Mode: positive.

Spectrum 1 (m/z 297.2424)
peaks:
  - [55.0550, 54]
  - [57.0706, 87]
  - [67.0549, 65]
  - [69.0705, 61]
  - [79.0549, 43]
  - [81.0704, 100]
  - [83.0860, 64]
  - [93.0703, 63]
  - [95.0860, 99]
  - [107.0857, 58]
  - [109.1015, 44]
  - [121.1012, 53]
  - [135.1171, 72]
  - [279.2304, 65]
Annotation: The ion is C18H33O3+. tR 169 s.

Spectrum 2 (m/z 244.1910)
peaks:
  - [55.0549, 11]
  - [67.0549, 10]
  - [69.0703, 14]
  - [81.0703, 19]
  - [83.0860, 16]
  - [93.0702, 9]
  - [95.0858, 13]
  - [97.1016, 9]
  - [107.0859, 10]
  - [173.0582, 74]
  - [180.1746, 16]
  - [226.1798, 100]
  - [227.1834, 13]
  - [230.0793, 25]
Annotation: The ion is C13H26NO3+. tR 153 s.

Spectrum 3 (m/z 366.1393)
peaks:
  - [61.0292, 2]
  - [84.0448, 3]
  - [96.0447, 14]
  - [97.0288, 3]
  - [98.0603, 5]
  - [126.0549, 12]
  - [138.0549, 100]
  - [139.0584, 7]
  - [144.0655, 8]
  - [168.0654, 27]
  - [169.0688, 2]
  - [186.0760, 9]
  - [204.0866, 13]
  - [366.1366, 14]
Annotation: Fragment formulas: 168.0654 C8H10NO3+, 138.0549 C7H8NO2+. Gal.beta.1-4GlcNAc, CC(=O)NC1C(O)OC(CO)C(OC2OC(CO)C(O)C(O)C2O)C1O or a close isomer (C14H25NO11, [M+H-H2O]+). Likely class: Organooxygen compounds. tR 159 s.
Structure candidates for C14H25NO11 [M+H-H2O]+, most likely first: Gal.beta.1-4GlcNAc, CC(=O)NC1C(O)OC(CO)C(OC2OC(CO)C(O)C(O)C2O)C1O: 33%; Glycan Lacto-N-biose, CC(=O)NC1C(O)OC(CO)C(O)C1OC1OC(CO)C(O)C(O)C1O: 6%; something else: 61%

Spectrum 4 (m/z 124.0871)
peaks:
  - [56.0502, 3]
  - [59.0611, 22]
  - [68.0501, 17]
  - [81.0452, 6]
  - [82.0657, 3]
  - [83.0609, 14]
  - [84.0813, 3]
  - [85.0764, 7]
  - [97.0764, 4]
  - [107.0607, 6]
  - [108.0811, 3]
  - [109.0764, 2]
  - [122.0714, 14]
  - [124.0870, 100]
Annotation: The ion is C6H10N3+. tR 231 s.

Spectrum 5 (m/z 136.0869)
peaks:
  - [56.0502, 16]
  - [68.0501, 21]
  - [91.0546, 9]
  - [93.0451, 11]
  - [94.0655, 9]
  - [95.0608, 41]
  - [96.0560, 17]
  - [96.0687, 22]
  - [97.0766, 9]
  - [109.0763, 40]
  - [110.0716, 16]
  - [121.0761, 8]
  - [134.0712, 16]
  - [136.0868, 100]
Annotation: The ion is C7H10N3+. tR 218 s.

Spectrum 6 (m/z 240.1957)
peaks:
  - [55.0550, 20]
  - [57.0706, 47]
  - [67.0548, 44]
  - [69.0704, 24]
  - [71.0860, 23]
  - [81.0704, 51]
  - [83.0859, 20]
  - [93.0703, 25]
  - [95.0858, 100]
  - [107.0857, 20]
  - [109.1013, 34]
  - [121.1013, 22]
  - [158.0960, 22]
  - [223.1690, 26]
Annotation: Likely formula C14H22O2 ([M+NH4]+, ion C14H26NO2+). tR 160 s.

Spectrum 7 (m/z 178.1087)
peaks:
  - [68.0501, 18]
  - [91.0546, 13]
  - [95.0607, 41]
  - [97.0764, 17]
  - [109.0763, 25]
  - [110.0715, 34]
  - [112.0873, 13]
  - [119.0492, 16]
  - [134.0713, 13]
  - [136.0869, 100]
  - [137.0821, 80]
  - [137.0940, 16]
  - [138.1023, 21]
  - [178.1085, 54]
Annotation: The ion is C8H12N5+. tR 232 s.

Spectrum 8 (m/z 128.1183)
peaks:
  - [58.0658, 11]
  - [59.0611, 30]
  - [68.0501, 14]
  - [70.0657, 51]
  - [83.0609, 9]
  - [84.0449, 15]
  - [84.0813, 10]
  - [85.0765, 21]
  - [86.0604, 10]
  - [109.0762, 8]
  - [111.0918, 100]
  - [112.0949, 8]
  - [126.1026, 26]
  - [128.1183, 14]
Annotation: The ion is C6H14N3+. tR 212 s.

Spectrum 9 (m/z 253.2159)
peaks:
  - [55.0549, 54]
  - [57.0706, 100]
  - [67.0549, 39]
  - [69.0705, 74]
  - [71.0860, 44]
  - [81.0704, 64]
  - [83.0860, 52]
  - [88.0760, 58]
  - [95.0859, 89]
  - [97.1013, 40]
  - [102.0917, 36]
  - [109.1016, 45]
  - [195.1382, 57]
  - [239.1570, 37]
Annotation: The ion is C16H29O2+. tR 203 s.

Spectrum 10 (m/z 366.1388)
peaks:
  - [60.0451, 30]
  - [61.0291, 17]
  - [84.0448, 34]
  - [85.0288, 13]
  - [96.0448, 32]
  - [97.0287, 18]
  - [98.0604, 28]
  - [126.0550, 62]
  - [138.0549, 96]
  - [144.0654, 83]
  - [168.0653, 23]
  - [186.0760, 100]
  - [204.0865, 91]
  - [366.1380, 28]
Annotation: Fragments: 204.0865 C8H14NO5+, 186.0760 C8H12NO4+, 138.0549 C7H8NO2+. The ion is C14H24NO10+. tR 181 s.

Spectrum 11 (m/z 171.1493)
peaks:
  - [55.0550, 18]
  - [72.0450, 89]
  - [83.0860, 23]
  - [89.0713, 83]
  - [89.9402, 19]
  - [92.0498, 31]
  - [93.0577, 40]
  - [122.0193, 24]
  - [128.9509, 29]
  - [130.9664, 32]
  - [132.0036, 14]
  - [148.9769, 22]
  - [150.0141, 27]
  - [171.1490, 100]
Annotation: Likely formula C9H18N2O ([M+H]+, ion C9H19N2O+). tR 156 s.

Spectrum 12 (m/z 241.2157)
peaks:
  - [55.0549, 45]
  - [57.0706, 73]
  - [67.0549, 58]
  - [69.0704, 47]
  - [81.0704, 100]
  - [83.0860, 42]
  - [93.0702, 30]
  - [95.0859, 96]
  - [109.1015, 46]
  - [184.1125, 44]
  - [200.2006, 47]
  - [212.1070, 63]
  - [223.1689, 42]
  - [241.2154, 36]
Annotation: Fragment formulas: 95.0859 C7H11+, 81.0704 C6H9+. Likely formula C15H28O2 ([M+H]+, ion C15H29O2+). tR 176 s.

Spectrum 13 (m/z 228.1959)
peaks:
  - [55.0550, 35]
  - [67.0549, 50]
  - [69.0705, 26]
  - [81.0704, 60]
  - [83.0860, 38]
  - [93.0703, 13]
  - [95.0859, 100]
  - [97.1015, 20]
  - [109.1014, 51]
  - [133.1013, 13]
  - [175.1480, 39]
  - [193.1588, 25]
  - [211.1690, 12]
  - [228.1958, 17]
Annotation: The ion is C13H26NO2+. tR 157 s.

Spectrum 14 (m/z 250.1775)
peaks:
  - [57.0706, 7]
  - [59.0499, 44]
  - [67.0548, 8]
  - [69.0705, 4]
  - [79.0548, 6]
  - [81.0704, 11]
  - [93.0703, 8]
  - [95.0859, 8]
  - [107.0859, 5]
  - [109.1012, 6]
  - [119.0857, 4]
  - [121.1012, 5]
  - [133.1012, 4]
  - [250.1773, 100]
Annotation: The ion is C13H25NNaO2+. This ion alone may not settle the call. tR 158 s.

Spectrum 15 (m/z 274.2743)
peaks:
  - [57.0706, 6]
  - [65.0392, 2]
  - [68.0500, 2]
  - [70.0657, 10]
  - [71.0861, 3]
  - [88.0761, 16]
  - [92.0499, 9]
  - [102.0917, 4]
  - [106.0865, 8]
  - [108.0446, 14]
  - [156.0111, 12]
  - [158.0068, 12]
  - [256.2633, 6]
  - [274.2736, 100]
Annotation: The ion is C16H36NO2+. tR 158 s.

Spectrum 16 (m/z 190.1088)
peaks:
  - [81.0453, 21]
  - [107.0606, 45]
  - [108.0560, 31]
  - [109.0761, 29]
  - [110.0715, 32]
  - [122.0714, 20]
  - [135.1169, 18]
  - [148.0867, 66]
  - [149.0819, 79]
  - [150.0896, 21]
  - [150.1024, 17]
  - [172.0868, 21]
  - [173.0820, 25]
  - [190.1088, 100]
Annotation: Assigned ions: 149.0819 C7H9N4+, 148.0867 C8H10N3+, 110.0715 C5H8N3+, 109.0761 C6H9N2+, 108.0560 C5H6N3+, 107.0606 C6H7N2+. The ion is C9H12N5+. tR 225 s.

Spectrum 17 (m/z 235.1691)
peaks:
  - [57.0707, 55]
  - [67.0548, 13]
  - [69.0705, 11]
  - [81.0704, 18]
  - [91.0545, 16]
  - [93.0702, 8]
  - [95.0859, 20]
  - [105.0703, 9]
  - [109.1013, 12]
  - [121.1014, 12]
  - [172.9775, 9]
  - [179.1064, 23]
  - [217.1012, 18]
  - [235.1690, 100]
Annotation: Peaks explained: 179.1064 C11H15O2+, 95.0859 C7H11+, 81.0704 C6H9+, 57.0707 C4H9+. Likely formula C15H22O2 ([M+H]+, ion C15H23O2+). tR 183 s.
Structure candidates for C15H22O2 [M+H]+, most likely first: 3,5-Ditert-butyl-4-hydroxybenzaldehyde, CC(C)(C)c1cc(C=O)cc(C(C)(C)C)c1O: 11%; 3,5-Di-tert-butylsalicylaldehyde, CC(C)(C)c1cc(C=O)c(O)c(C(C)(C)C)c1: 11%; 3,5-Di-tert-butylbenzoic acid, CC(C)(C)c1cc(C(=O)O)cc(C(C)(C)C)c1: 4%; something else: 74%

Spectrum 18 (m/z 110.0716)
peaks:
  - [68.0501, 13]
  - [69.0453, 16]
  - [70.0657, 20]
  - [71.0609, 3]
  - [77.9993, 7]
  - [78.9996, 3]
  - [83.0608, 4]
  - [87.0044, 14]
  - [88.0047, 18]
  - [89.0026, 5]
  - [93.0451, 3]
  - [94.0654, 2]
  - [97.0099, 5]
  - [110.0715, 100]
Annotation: The ion is C5H8N3+. tR 220 s.

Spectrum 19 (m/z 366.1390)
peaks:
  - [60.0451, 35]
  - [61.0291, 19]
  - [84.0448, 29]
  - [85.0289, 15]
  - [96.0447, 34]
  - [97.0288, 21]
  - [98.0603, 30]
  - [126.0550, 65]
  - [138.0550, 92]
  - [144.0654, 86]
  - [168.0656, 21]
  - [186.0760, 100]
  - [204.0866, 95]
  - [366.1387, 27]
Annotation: The ion is C14H24NO10+. Likely class: Organooxygen compounds. tR 202 s.

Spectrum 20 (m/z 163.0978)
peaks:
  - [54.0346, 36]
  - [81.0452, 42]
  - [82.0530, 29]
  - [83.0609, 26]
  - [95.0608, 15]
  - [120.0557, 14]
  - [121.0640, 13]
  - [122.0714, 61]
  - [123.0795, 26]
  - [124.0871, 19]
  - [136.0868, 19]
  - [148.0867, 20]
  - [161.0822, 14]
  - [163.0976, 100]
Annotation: Main product ions: 122.0714 C6H8N3+, 81.0452 C4H5N2+, 54.0346 C3H4N+. The ion is C8H11N4+. tR 222 s.

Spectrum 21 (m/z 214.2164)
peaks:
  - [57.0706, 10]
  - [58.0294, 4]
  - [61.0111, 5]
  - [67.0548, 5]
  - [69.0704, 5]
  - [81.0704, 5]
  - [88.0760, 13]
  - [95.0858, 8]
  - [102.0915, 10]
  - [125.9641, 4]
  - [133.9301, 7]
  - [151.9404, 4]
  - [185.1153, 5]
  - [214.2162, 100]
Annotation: Fragments: 102.0915 C5H12NO+, 88.0760 C4H10NO+, 57.0706 C4H9+. The ion is C13H28NO+. tR 174 s.

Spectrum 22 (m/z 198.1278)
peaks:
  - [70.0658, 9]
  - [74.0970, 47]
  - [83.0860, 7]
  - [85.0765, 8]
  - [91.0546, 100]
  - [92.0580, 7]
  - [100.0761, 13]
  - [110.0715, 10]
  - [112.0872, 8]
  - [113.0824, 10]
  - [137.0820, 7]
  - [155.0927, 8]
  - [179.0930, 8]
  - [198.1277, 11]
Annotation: The ion is C14H16N+. tR 230 s.

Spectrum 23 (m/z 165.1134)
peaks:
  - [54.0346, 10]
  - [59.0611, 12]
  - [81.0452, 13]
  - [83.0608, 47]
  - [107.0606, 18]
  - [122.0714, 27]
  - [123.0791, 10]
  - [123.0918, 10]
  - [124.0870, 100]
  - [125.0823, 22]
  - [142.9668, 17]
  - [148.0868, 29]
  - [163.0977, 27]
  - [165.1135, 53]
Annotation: Main product ions: 148.0868 C8H10N3+, 124.0870 C6H10N3+, 83.0608 C4H7N2+. The ion is C8H13N4+. tR 218 s.

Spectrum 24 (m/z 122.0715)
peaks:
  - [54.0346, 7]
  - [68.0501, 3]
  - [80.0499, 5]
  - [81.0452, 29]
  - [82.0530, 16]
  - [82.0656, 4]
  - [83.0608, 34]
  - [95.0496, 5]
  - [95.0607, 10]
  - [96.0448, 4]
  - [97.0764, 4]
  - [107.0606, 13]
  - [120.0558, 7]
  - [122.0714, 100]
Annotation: The ion is C6H8N3+. tR 210 s.

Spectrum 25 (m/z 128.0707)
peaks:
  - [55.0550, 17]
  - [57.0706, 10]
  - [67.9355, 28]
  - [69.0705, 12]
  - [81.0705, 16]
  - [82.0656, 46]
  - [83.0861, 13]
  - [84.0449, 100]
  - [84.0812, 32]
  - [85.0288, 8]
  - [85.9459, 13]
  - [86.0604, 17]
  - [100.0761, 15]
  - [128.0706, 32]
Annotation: The ion is C6H10NO2+. tR 168 s.

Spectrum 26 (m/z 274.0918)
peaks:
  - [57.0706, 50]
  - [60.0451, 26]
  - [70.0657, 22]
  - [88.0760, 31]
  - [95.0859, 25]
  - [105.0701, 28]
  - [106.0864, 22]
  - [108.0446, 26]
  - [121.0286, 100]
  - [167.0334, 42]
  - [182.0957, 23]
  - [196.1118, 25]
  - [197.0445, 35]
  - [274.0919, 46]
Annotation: Assigned ions: 197.0445 C9H9O5+, 167.0334 C8H7O4+, 121.0286 C7H5O2+, 105.0701 C8H9+, 88.0760 C4H10NO+, 57.0706 C4H9+. The ion is C11H16NO7+. tR 187 s.
Structure candidates, most likely first: 5-N-Acetyl-2-deoxy-2,3-didehydro-neuraminic acid, CC(=O)NC1C(O)C=C(C(=O)O)OC1C(O)C(O)CO as [M+H-H2O]+: 30%; CC1=NC2C(C=C(C(=O)O)OC2C(O)C(O)CO)O1 as [M+H]+: 7%; CC(=O)NC1C(O)C=C(C(=O)O)OC1C(O)C=CO as [M+H]+ (in silico): 4%; something else: 59%

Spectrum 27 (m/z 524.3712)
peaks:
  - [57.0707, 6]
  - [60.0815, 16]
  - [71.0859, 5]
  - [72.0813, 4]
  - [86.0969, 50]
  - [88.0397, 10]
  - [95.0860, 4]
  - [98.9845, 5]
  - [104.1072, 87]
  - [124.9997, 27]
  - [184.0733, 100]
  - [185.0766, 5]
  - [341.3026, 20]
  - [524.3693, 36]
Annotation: LPC 18:0, C26H54NO7P, [M+H]+; lysophosphatidylcholine by its class-specific fragments. Branching and the place of the chain on the backbone are not determined. tR 180 s.

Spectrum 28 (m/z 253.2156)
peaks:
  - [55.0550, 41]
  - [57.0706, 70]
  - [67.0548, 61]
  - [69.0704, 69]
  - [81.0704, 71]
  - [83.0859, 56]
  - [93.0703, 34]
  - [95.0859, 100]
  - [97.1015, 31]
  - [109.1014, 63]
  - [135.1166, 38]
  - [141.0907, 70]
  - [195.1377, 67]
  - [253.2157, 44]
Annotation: The ion is C16H29O2+. tR 172 s.

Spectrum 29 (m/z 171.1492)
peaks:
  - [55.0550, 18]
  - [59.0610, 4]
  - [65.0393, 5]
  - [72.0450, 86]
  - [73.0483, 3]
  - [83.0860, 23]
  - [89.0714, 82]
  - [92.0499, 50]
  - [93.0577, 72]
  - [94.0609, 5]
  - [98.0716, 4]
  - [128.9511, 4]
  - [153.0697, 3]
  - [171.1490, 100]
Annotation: Fragments: 89.0714 C3H9N2O+, 72.0450 C3H6NO+. Likely formula C9H18N2O ([M+H]+, ion C9H19N2O+). tR 209 s.
Structure candidates for C9H18N2O [M+H]+, most likely first: 3-Cyclohexyl-1,1-dimethylurea, CN(C)C(=O)NC1CCCCC1: 36%; something else: 64%

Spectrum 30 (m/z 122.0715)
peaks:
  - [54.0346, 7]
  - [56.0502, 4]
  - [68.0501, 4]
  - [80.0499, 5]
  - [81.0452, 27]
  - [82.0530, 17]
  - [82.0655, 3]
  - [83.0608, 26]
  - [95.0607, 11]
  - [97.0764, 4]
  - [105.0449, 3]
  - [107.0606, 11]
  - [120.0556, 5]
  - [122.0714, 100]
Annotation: The ion is C6H8N3+. tR 232 s.

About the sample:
Organism: Mus musculus
Acquired on: Q Exactive
Study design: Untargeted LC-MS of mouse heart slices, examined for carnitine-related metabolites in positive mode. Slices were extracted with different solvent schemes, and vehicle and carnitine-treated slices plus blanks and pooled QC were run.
Method: C8 column, positive mode, Q Exactive
Run type: standard
Data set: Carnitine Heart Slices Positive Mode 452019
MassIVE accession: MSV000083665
